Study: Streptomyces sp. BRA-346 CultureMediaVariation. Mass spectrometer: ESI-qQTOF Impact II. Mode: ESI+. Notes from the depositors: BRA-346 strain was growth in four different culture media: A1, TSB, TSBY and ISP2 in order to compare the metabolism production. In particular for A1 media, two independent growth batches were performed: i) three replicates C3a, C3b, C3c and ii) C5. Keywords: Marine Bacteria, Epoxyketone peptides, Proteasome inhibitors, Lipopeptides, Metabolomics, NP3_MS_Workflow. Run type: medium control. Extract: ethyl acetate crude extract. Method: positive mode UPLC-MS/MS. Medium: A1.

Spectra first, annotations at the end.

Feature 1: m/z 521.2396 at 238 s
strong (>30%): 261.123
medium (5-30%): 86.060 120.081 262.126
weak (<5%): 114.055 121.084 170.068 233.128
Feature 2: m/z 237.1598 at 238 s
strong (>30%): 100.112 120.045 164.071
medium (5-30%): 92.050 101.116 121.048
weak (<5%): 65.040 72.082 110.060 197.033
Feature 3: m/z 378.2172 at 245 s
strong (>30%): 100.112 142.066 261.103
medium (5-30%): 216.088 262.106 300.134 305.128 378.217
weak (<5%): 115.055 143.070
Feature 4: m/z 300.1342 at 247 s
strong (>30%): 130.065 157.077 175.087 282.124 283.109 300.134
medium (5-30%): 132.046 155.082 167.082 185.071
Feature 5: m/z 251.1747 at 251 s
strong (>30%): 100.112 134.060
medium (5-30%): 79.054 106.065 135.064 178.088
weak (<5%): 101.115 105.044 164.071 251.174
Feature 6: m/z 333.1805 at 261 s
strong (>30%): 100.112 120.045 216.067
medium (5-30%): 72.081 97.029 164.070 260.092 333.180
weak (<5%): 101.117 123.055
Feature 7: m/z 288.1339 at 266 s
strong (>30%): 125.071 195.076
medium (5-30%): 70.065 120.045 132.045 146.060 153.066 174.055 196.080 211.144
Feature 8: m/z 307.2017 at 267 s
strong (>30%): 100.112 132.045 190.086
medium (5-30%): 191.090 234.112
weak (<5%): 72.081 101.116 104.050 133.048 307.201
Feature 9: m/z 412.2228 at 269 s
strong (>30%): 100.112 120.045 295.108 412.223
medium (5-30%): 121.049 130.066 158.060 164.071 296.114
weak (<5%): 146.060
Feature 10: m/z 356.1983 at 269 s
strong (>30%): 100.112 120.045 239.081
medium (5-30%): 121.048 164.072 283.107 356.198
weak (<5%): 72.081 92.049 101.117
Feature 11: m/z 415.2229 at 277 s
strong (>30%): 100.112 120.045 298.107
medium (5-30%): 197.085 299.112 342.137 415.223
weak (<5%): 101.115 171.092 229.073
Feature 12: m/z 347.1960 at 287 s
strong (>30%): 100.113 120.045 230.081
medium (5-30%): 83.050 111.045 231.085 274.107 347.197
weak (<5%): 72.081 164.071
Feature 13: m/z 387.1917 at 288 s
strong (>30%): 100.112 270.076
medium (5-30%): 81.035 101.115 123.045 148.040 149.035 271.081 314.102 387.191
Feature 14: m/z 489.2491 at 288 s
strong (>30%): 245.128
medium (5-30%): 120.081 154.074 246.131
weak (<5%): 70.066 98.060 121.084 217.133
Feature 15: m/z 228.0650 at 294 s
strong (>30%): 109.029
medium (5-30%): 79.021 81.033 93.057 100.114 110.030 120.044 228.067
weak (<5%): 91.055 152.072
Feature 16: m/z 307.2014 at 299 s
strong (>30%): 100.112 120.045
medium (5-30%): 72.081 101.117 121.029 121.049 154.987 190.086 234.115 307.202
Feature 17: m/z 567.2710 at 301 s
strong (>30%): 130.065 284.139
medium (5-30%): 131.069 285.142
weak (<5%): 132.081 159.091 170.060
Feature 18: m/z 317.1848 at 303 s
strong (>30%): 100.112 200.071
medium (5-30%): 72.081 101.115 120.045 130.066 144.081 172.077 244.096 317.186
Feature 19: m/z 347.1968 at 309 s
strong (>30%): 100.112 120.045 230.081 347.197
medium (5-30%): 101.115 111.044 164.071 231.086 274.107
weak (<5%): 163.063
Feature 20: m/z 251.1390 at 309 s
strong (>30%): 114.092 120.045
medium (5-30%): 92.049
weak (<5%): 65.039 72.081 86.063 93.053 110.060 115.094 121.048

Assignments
1 (521.2396): Composition C28H33N4O6+; not identified further. Class: Carboxylic acids and derivatives.
Annotated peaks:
- 86.060: C4H8NO+
- 120.081: C8H10N+
- 261.123: C14H17N2O3+
2 (237.1598): C13H20N2O2, seen as [M+H]+. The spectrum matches Procaine, CCN(CC)CCOC(=O)c1ccc(N)cc1 (MSI level 2). Belongs to Benzenoids > Benzene and substituted derivatives.
Annotated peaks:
- 72.082: C4H10N+ from *N(CC)CC
- 92.050: C6H6N+ loss of C7H15NO2
- 100.112: C6H14N+ loss of C7H7NO2
- 120.045: C7H6NO+ from *C(=O)c1ccc(N)cc1
- 164.071: C9H10NO2+ from *CCOC(=O)c1ccc(N)cc1
3 (378.2172): Ion C23H28N3O2+, likely [M+H]+ of C23H27N3O2; structure open.
Structure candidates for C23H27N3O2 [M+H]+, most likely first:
- 0.12 CCN(CC)CCOC(=O)c1ccc(NCc2cnc3ccccc3c2)cc1 (in silico)
- 0.88 none of these
Annotated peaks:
- 100.112: C6H14N+
- 142.066: C10H8N+
- 261.103: C17H13N2O+ loss of C6H15NO
- 305.128: C19H17N2O2+ loss of C4H11N
- 378.217: C23H28N3O2+ (precursor)
4 (300.1342): Composition C16H18N3O3+; not identified further.
Annotated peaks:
- 130.065: C9H8N+ loss of C7H10N2O3
- 132.046: C8H6NO+ loss of C8H12N2O2
- 155.082: C7H11N2O2+ loss of C9H7NO
- 157.077: C10H9N2+ loss of C6H9NO3
- 167.082: C8H11N2O2+ loss of C8H7NO
- 175.087: C10H11N2O+ loss of C6H7NO2
- 185.071: C11H9N2O+ loss of C5H9NO2
- 282.124: C16H16N3O2+ loss of H2O
- 283.109: C16H15N2O3+ loss of NH3
- 300.134: C16H18N3O3+ (precursor)
5 (251.1747): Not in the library, but it fragments like Procaine (CCN(CC)CCOC(=O)c1ccc(N)cc1) offset by +14.0157 = +CH2. So [M+H]+ of C14H22N2O2. Reads as one more CH2 (methylated form or homolog). The formula is firmer than the structure.
Annotated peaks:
- 100.112: C6H14N+ loss of C8H9NO2
- 106.065: C7H8N+ loss of C7H15NO2
- 134.060: C8H8NO+ loss of C6H15NO
- 164.071: C9H10NO2+ loss of C5H13N
- 178.088: C10H12NO2+ loss of C4H11N
- 251.174: C14H23N2O2+ (precursor)
6 (333.1805): Ion C18H25N2O4+, likely [M+H]+ of C18H24N2O4; structure open. Class: Benzene and substituted derivatives.
Structure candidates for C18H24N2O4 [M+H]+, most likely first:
- 0.15 CCN(CC)CCOC(=O)c1ccc(NC(=O)C=CC(C)=O)cc1 (in silico)
- 0.85 none of these
Annotated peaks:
- 72.081: C4H10N+
- 97.029: C5H5O2+
- 100.112: C6H14N+
- 120.045: C7H6NO+
- 123.055: C6H7N2O+
- 216.067: C12H10NO3+ loss of C6H15NO
- 260.092: C14H14NO4+ loss of C4H11N
- 333.180: C18H25N2O4+ (precursor)
7 (288.1339): Composition C15H18N3O3+; not identified further.
Annotated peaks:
- 70.065: C4H8N+
- 120.045: C7H6NO+ loss of C8H12N2O2
- 125.071: C6H9N2O+ loss of C9H9NO2
- 132.045: C8H6NO+ loss of C7H12N2O2
- 146.060: C9H8NO+ loss of C6H10N2O2
- 153.066: C7H9N2O2+ loss of C8H9NO
- 174.055: C10H8NO2+ loss of C5H10N2O
- 195.076: C9H11N2O3+ loss of C6H7N
8 (307.2017): Ion C17H27N2O3+, likely [M+H]+ of C17H26N2O3; structure open. Class: Benzene and substituted derivatives.
Structure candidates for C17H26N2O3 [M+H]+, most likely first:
- 0.20 CCN(CC)CCOC(=O)c1ccc(NCCC(C)=O)cc1 (in silico)
- 0.80 none of these
Annotated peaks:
- 100.112: C6H14N+
- 132.045: C8H6NO+ loss of C9H21NO2
- 190.086: C11H12NO2+ loss of C6H15NO
- 234.112: C13H16NO3+ loss of C4H11N
- 307.201: C17H27N2O3+ (precursor)
9 (412.2228): Ion C23H30N3O4+, likely [M+H]+ of C23H29N3O4; structure open. Class: Benzene and substituted derivatives.
Annotated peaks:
- 100.112: C6H14N+
- 120.045: C7H6NO+
- 130.066: C9H8N+
- 146.060: C9H8NO+
- 158.060: C10H8NO+
- 164.071: C9H10NO2+
- 295.108: C17H15N2O3+ loss of C6H15NO
- 412.223: C23H30N3O4+ (precursor)
10 (356.1983): Ion C20H26N3O3+, likely [M+H]+ of C20H25N3O3; structure open. Class: Benzene and substituted derivatives.
Annotated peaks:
- 72.081: C4H10N+
- 92.049: C6H6N+
- 100.112: C6H14N+
- 120.045: C7H6NO+
- 239.081: C14H11N2O2+ loss of C6H15NO
- 283.107: C16H15N2O3+ loss of C4H11N
- 356.198: C20H26N3O3+ (precursor)
11 (415.2229): Ion C23H31N2O5+, likely [M+H]+ of C23H30N2O5; structure open. Class: Benzene and substituted derivatives.
Annotated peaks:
- 100.112: C6H14N+
- 120.045: C7H6NO+
- 171.092: C11H11N2+
- 197.085: C13H11NO+•
- 298.107: C17H16NO4+ loss of C6H15NO
- 342.137: C19H20NO5+ loss of C4H11N
- 415.223: C23H31N2O5+ (precursor)
12 (347.1960): Ion C19H27N2O4+, likely [M+H]+ of C19H26N2O4; structure open. Class: Benzene and substituted derivatives.
Structure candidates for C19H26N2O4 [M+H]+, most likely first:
- 0.17 CCN(CC)CCOC(=O)c1ccc(NCc2ccc(CO)o2)cc1 (in silico)
- 0.83 none of these
Annotated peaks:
- 83.050: C5H7O+
- 100.113: C6H14N+
- 111.045: C6H7O2+
- 120.045: C7H6NO+
- 164.071: C9H10NO2+ loss of C10H17NO2
- 230.081: C13H12NO3+ loss of C6H15NO
- 274.107: C15H16NO4+ loss of C4H11N
- 347.197: C19H27N2O4+ (precursor)
13 (387.1917): Ion C21H27N2O5+, likely [M+H]+ of C21H26N2O5; structure open. Class: Benzene and substituted derivatives.
Annotated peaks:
- 81.035: C5H5O+
- 100.112: C6H14N+
- 123.045: C7H7O2+
- 148.040: C8H6NO2+
- 149.035: C7H5N2O2+
- 270.076: C15H12NO4+ loss of C6H15NO
- 314.102: C17H16NO5+ loss of C4H11N
- 387.191: C21H27N2O5+ (precursor)
14 (489.2491): Composition C28H33N4O4+; not identified further. Class: Carboxylic acids and derivatives.
Annotated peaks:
- 120.081: C8H10N+
- 245.128: C14H17N2O2+
15 (228.0650): Composition C13H10NO3+; not identified further. Class: Benzoxazoles. May be an in-source fragment.
Annotated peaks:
- 81.033: C5H5O+ loss of C8H5NO2
- 91.055: C7H7+ loss of C6H3NO3
- 109.029: C6H5O2+ loss of C7H5NO
- 120.044: C7H6NO+ loss of C6H4O2
- 228.067: C13H10NO3+ (precursor)
16 (307.2014): Ion C17H27N2O3+, likely [M+H]+ of C17H26N2O3; structure open. Class: Benzene and substituted derivatives.
Structure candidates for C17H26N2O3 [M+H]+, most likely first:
- 0.17 CCCC(=O)Nc1ccc(C(=O)OCCN(CC)CC)cc1 (in silico)
- 0.83 none of these
Annotated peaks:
- 72.081: C4H10N+
- 100.112: C6H14N+
- 120.045: C7H6NO+ loss of C10H21NO2
- 121.029: C7H5O2+ loss of C10H22N2O
- 190.086: C11H12NO2+ loss of C6H15NO
- 307.202: C17H27N2O3+ (precursor)
17 (567.2710): Composition C32H35N6O4+; not identified further. Class: Carboxylic acids and derivatives.
Annotated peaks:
- 130.065: C9H8N+
- 170.060: C11H8NO+
18 (317.1848): Ion C18H25N2O3+, likely [M+H]+ of C18H24N2O3; structure open. Class: Benzene and substituted derivatives.
Structure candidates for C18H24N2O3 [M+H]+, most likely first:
- 0.14 CCN(CC)CCOC(=O)c1ccc(NCc2ccco2)cc1 (in silico)
- 0.86 none of these
Annotated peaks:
- 72.081: C4H10N+
- 100.112: C6H14N+
- 120.045: C7H6NO+ loss of C11H19NO2
- 130.066: C9H8N+ loss of C9H17NO3
- 144.081: C10H10N+ loss of C8H15NO3
- 172.077: C11H10NO+ loss of C7H15NO2
- 200.071: C12H10NO2+ loss of C6H15NO
- 244.096: C14H14NO3+ loss of C4H11N
- 317.186: C18H25N2O3+ (precursor)
19 (347.1968): Ion C19H27N2O4+, likely [M+H]+ of C19H26N2O4; structure open. Class: Benzene and substituted derivatives.
Structure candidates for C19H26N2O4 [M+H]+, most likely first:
- 0.17 CCN(CC)CCOC(=O)c1ccc(NCc2ccc(CO)o2)cc1 (in silico)
- 0.83 none of these
Annotated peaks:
- 100.112: C6H14N+
- 111.044: C6H7O2+
- 120.045: C7H6NO+
- 164.071: C9H10NO2+ loss of C10H17NO2
- 230.081: C13H12NO3+ loss of C6H15NO
- 274.107: C15H16NO4+ loss of C4H11N
- 347.197: C19H27N2O4+ (precursor)
20 (251.1390): Ion C13H19N2O3+, likely [M+H]+ of C13H18N2O3; structure open. Class: Benzene and substituted derivatives.
Annotated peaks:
- 92.049: C6H6N+ loss of C7H13NO3
- 114.092: C6H12NO+ loss of C7H7NO2
- 120.045: C7H6NO+ loss of C6H13NO2
